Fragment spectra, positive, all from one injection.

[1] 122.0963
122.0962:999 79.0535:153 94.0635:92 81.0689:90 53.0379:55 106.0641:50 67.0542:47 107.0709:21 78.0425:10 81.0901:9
The ion is C8H12N+. RT = 1100 s.
Fragment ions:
- 122.0962 C8H12N+ precursor
- 106.0641 C7H8N+ (CH4 lost)
- 81.0689 C6H9+ (C2H3N lost)
- 79.0535 C6H7+ (C2H5N lost)
- 67.0542 C5H7+ (C3H5N lost)
- 53.0379 C4H5+ (C4H7N lost)

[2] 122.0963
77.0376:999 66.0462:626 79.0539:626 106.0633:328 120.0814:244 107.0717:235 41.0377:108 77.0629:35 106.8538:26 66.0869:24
Likely formula C8H11N ([M+H]+, ion C8H12N+). RT = 1103 s.
Fragment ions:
- 107.0717 C7H9N+•
- 79.0539 C6H7+ (C2H5N lost)
- 77.0376 C6H5+ (C2H7N lost)
- 41.0377 C3H5+ (C5H7N lost)
Ranked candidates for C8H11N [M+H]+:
- 2,4,6-Trimethylpyridine, Cc1cc(C)nc(C)c1 0.25
- 2,3,6-trimethylpyridine, Cc1ccc(C)c(C)n1 0.06
- none of these 0.69

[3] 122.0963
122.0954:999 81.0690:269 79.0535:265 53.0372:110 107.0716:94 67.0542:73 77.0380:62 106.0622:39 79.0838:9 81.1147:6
The ion is C8H12N+. Likely class: Pyridines and derivatives. RT = 1118 s.
Fragment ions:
- 122.0954 C8H12N+ precursor
- 81.0690 C6H9+ (C2H3N lost)
- 79.0535 C6H7+ (C2H5N lost)
- 77.0380 C6H5+ (C2H7N lost)
- 67.0542 C5H7+ (C3H5N lost)

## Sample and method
Source: Aspergillus section Flavi
MS platform: Agilent Quadrupole Time-of-Flight LC/MS
Study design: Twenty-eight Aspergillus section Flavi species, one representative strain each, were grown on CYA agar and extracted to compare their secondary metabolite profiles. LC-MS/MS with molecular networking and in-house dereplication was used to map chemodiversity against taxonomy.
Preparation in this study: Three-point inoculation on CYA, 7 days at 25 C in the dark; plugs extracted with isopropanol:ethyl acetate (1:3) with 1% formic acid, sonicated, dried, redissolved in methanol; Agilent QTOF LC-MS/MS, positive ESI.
Medium: Czapek yeast agar (CYA)
Extract: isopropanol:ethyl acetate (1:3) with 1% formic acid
Time: 7 days
Material: agar culture plugs
Dataset: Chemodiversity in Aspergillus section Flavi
